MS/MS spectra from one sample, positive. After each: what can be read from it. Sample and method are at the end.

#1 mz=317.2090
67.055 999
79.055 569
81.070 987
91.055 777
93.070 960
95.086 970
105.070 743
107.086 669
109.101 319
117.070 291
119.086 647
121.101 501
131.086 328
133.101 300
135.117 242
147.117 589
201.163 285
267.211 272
Ion C20H29O3+, likely [M+H]+ of C20H28O3; structure open. It comes off at 8.7 min.
Peak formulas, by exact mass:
67.055 = C5H7+
79.055 = C6H7+
81.070 = C6H9+
91.055 = C7H7+
93.070 = C7H9+
95.086 = C7H11+
105.070 = C8H9+
107.086 = C8H11+
109.101 = C8H13+
117.070 = C9H9+
119.086 = C9H11+
121.101 = C9H13+
131.086 = C10H11+
133.101 = C10H13+
135.117 = C10H15+
147.117 = C11H15+
201.163 = C15H21+

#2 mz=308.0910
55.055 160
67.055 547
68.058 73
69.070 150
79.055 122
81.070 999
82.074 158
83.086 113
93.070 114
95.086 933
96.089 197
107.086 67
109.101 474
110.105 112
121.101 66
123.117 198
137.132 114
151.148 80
Precursor ion composition C18H14NO4+; no structure assigned. It comes off at 8.2 min.
Peak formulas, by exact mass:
55.055 = C4H7+
67.055 = C5H7+
79.055 = C6H7+

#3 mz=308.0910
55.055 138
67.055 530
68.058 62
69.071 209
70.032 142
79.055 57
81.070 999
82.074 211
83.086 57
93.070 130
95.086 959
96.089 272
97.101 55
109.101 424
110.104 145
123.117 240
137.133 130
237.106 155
Level 4: C18H14NO4+. It comes off at 8.2 min.
Peak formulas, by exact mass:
55.055 = C4H7+
67.055 = C5H7+
79.055 = C6H7+

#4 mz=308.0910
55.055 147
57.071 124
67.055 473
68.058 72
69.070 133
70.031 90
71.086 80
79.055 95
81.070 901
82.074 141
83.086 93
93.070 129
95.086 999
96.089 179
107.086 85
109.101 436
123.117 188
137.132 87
Precursor ion composition C18H14NO4+; no structure assigned. It comes off at 8.1 min.
Peak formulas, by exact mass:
55.055 = C4H7+
67.055 = C5H7+
79.055 = C6H7+

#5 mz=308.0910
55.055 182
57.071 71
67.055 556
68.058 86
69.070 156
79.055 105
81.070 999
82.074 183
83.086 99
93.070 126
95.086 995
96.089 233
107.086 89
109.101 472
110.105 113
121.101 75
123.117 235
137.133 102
Precursor ion composition C18H14NO4+; no structure assigned. It comes off at 8.2 min.
Peak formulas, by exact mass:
55.055 = C4H7+
67.055 = C5H7+
79.055 = C6H7+

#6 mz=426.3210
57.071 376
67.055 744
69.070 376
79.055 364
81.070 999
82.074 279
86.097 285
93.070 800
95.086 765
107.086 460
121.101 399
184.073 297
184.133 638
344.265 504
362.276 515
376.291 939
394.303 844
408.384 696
The ion is C24H44NO5+. It comes off at 8.8 min.
Peak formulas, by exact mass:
57.071 = C4H9+
67.055 = C5H7+
69.070 = C5H9+
79.055 = C6H7+
81.070 = C6H9+
86.097 = C5H12N+
93.070 = C7H9+
95.086 = C7H11+
107.086 = C8H11+
121.101 = C9H13+
184.133 = C10H18NO2+

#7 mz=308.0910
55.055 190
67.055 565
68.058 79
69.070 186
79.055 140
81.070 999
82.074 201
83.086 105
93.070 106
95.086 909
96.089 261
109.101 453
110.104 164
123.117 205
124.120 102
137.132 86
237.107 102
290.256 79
Formula only (level 4): ion C18H14NO4+; adduct uncertain. It comes off at 8.2 min.
Peak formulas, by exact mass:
55.055 = C4H7+
67.055 = C5H7+
79.055 = C6H7+

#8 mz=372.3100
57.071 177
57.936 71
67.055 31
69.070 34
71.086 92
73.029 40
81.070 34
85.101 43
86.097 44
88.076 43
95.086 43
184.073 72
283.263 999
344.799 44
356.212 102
The ion is C21H42NO4+. It comes off at 12.1 min.
Peak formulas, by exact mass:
57.071 = C4H9+
71.086 = C5H11+
85.101 = C6H13+
86.097 = C5H12N+
88.076 = C4H10NO+
95.086 = C7H11+
283.263 = C18H35O2+ (loss of C3H7NO2)

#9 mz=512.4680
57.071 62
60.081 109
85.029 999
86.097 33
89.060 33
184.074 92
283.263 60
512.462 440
Lipid: CAR 24:0 (C31H61NO4, [M+H]+). It comes off at 8.4 min.
Peak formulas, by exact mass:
57.071 = C4H9+
60.081 = C3H10N+
85.029 = C4H5O2+
283.263 = C18H35O2+

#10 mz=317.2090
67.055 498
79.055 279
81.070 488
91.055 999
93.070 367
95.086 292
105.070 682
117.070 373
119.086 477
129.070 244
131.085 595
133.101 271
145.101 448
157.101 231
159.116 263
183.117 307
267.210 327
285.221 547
Tentative composition C20H29O3+. It comes off at 7.8 min.
Peak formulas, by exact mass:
67.055 = C5H7+
79.055 = C6H7+
81.070 = C6H9+
91.055 = C7H7+
93.070 = C7H9+
95.086 = C7H11+
105.070 = C8H9+
117.070 = C9H9+
119.086 = C9H11+
129.070 = C10H9+
131.085 = C10H11+
133.101 = C10H13+
145.101 = C11H13+
157.101 = C12H13+
159.116 = C12H15+
183.117 = C14H15+

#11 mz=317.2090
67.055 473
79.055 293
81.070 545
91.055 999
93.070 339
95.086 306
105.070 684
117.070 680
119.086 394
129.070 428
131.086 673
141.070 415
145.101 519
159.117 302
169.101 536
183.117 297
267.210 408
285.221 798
Tentative composition C20H29O3+. It comes off at 7.7 min.
Peak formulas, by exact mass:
67.055 = C5H7+
79.055 = C6H7+
81.070 = C6H9+
91.055 = C7H7+
93.070 = C7H9+
95.086 = C7H11+
105.070 = C8H9+
117.070 = C9H9+
119.086 = C9H11+
129.070 = C10H9+
131.086 = C10H11+
141.070 = C11H9+
145.101 = C11H13+
159.117 = C12H15+
169.101 = C13H13+
183.117 = C14H15+

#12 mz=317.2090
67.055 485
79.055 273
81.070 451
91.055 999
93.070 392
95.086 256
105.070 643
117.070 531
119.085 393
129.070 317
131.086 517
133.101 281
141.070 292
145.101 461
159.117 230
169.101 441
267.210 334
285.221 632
Tentative composition C20H29O3+. It comes off at 7.7 min.
Peak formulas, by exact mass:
67.055 = C5H7+
79.055 = C6H7+
81.070 = C6H9+
91.055 = C7H7+
93.070 = C7H9+
95.086 = C7H11+
105.070 = C8H9+
117.070 = C9H9+
119.085 = C9H11+
129.070 = C10H9+
131.086 = C10H11+
133.101 = C10H13+
141.070 = C11H9+
145.101 = C11H13+
159.117 = C12H15+
169.101 = C13H13+

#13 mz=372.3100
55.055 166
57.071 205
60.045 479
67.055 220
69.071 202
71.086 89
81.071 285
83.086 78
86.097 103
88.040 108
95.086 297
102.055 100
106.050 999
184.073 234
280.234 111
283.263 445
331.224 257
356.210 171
The ion is C21H42NO4+. It comes off at 7.9 min.
Peak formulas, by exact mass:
55.055 = C4H7+
57.071 = C4H9+
60.045 = C2H6NO+
67.055 = C5H7+
69.071 = C5H9+
71.086 = C5H11+
81.071 = C6H9+
83.086 = C6H11+
86.097 = C5H12N+
88.040 = C3H6NO2+
95.086 = C7H11+
102.055 = C4H8NO2+
106.050 = C3H8NO3+
283.263 = C18H35O2+ (loss of C3H7NO2)

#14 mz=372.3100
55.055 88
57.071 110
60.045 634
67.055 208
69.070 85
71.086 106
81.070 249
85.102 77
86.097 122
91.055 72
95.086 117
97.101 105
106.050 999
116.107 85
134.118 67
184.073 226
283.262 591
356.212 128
Formula C21H41NO4, ion [M+H]+. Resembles Ser-C18:0 (CCCCCCCCCCCCCCCCCC(=O)NC(CO)C(=O)O) but not peak for peak; possibly an isomer. Chain isomers are possible. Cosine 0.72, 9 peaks. It comes off at 8.0 min.
Peak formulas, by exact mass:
57.071 = C4H9+
60.045 = C2H6NO+
67.055 = C5H7+
71.086 = C5H11+
81.070 = C6H9+
85.102 = C6H13+
95.086 = C7H11+
106.050 = C3H8NO3+

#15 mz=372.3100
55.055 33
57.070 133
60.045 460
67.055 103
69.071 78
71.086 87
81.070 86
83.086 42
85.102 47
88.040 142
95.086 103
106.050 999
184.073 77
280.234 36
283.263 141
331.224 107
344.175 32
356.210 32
C21H41NO4, [M+H]+: Ser-C18:0 or an isomer (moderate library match). CCCCCCCCCCCCCCCCCC(=O)NC(CO)C(=O)O The spectrum does not place double bonds or branches. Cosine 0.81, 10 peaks. It comes off at 7.9 min.
Peak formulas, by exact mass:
57.070 = C4H9+
60.045 = C2H6NO+
67.055 = C5H7+
71.086 = C5H11+
81.070 = C6H9+
85.102 = C6H13+
88.040 = C3H6NO2+
95.086 = C7H11+
106.050 = C3H8NO3+

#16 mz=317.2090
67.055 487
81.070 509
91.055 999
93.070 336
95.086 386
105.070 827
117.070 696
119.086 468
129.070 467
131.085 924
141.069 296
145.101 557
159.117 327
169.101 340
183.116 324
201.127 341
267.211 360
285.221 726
Tentative composition C20H29O3+. It comes off at 7.8 min.
Peak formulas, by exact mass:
67.055 = C5H7+
81.070 = C6H9+
91.055 = C7H7+
93.070 = C7H9+
95.086 = C7H11+
105.070 = C8H9+
117.070 = C9H9+
119.086 = C9H11+
129.070 = C10H9+
131.085 = C10H11+
141.069 = C11H9+
145.101 = C11H13+
159.117 = C12H15+
169.101 = C13H13+
183.116 = C14H15+
201.127 = C14H17O+

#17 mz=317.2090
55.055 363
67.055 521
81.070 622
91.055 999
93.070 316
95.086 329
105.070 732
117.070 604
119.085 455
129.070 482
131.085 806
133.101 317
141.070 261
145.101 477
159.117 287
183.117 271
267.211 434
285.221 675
Tentative composition C20H29O3+. It comes off at 7.8 min.
Peak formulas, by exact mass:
55.055 = C4H7+
67.055 = C5H7+
81.070 = C6H9+
91.055 = C7H7+
93.070 = C7H9+
95.086 = C7H11+
105.070 = C8H9+
117.070 = C9H9+
119.085 = C9H11+
129.070 = C10H9+
131.085 = C10H11+
133.101 = C10H13+
141.070 = C11H9+
145.101 = C11H13+
159.117 = C12H15+
183.117 = C14H15+

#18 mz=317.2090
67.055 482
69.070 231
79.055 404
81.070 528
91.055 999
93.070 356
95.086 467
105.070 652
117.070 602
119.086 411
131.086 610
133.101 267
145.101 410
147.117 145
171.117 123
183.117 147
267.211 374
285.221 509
Tentative composition C20H29O3+. It comes off at 7.9 min.
Peak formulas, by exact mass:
67.055 = C5H7+
69.070 = C5H9+
79.055 = C6H7+
81.070 = C6H9+
91.055 = C7H7+
93.070 = C7H9+
95.086 = C7H11+
105.070 = C8H9+
117.070 = C9H9+
119.086 = C9H11+
131.086 = C10H11+
133.101 = C10H13+
145.101 = C11H13+
147.117 = C11H15+
171.117 = C13H15+
183.117 = C14H15+

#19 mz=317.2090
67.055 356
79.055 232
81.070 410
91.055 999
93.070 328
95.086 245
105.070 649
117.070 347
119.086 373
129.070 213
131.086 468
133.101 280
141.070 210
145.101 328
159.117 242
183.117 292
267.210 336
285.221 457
Tentative composition C20H29O3+. It comes off at 7.9 min.
Peak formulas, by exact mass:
67.055 = C5H7+
79.055 = C6H7+
81.070 = C6H9+
91.055 = C7H7+
93.070 = C7H9+
95.086 = C7H11+
105.070 = C8H9+
117.070 = C9H9+
119.086 = C9H11+
129.070 = C10H9+
131.086 = C10H11+
133.101 = C10H13+
141.070 = C11H9+
145.101 = C11H13+
159.117 = C12H15+
183.117 = C14H15+

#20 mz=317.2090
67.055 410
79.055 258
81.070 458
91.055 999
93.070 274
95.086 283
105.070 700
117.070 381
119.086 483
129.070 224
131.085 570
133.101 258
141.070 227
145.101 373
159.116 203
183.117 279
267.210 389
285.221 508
Tentative composition C20H29O3+. It comes off at 7.8 min.
Peak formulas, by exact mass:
67.055 = C5H7+
79.055 = C6H7+
81.070 = C6H9+
91.055 = C7H7+
93.070 = C7H9+
95.086 = C7H11+
105.070 = C8H9+
117.070 = C9H9+
119.086 = C9H11+
129.070 = C10H9+
131.085 = C10H11+
133.101 = C10H13+
141.070 = C11H9+
145.101 = C11H13+
159.116 = C12H15+
183.117 = C14H15+

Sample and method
Sample origin: Papio
Instrument: Q Exactive
Preparation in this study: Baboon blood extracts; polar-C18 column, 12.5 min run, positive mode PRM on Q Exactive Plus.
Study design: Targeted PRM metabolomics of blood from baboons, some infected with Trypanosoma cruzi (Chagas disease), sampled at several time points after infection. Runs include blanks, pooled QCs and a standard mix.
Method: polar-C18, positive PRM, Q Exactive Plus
Material: blood
Dataset: Massive UTEP BB Pos PRM 04192019
Repository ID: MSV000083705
